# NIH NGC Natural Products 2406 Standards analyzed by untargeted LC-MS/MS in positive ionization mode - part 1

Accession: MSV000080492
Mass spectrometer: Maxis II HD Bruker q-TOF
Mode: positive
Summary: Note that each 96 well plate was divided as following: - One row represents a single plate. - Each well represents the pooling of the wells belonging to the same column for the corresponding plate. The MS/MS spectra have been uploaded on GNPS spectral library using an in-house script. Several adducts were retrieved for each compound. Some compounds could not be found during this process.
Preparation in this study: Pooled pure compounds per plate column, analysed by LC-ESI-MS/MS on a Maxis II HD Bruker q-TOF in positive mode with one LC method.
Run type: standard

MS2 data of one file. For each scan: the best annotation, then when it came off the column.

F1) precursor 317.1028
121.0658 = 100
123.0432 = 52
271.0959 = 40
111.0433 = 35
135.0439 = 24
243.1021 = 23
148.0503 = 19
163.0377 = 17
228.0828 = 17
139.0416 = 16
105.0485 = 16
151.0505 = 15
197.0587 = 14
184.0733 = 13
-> C17H17O6+; most likely C17H16O6 as [M+H]+. No structure assigned. Confidence 0.96. Observed at 153 s.
Peak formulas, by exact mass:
- 271.0959: C16H15O4+ (loss of CH2O2)
- 243.1021: C15H15O3+ (loss of C2H2O3)
- 197.0587: C13H9O2+
- 163.0377: C9H7O3+
- 135.0439: C8H7O2+
- 123.0432: C7H7O2+
- 121.0658: C8H9O+
- 111.0433: C6H7O2+

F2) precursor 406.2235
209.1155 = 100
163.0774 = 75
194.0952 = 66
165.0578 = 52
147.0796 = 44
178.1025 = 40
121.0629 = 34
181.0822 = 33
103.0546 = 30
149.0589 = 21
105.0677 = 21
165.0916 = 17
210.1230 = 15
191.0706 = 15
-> Ion formula C22H32NO6+; adduct and structure open. Confidence 0.99. Observed at 193 s.
Peak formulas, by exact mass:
- 209.1155: C12H17O3+
- 194.0952: C14H12N+
- 191.0706: C11H11O3+
- 165.0916: C10H13O2+
- 149.0589: C9H9O2+
- 147.0796: C10H11O+
- 121.0629: C8H9O+
- 103.0546: C8H7+

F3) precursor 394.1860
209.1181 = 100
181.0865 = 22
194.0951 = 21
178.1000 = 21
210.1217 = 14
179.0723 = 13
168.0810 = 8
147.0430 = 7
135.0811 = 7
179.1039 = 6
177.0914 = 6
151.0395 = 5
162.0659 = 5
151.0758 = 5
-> Ion formula C20H28NO7+; adduct and structure open. Class: Benzene and substituted derivatives. Confidence 0.94. Observed at 183 s.
Peak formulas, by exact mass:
- 209.1181: C12H17O3+
- 194.0951: C14H12N+
- 181.0865: C10H13O3+
- 177.0914: C11H13O2+
- 168.0810: C12H10N+
- 151.0758: C9H11O2+
- 151.0395: C8H7O3+
- 147.0430: C9H7O2+
- 135.0811: C9H11O+

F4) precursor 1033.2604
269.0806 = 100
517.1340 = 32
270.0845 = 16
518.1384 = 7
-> Ion formula C50H49O24+; adduct and structure open. Class: Isoflavonoids. Confidence 0.99. Observed at 151 s.
Structure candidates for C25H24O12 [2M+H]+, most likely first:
- 30% 6'-Malonyl Ononin, COc1ccc(-c2coc3cc(OC4OC(COC(=O)CC(=O)O)C(O)C(O)C4O)ccc3c2=O)cc1
- 70% something else
Peak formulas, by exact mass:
- 269.0806: C16H13O4+

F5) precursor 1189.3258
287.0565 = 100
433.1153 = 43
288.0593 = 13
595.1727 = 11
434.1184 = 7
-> Ion formula C54H61O30+; adduct and structure open. Class: Flavonoids. Confidence 0.99. Observed at 123 s.
Structure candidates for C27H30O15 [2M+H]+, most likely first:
- 30% Kaempferol-3-O-glucoside-7-O-rhamnoside, CC1OC(Oc2cc(O)c3c(=O)c(OC4OC(CO)C(O)C(O)C4O)c(-c4ccc(O)cc4)oc3c2)C(O)C(O)C1O
- 70% something else
Peak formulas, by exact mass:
- 287.0565: C15H11O6+
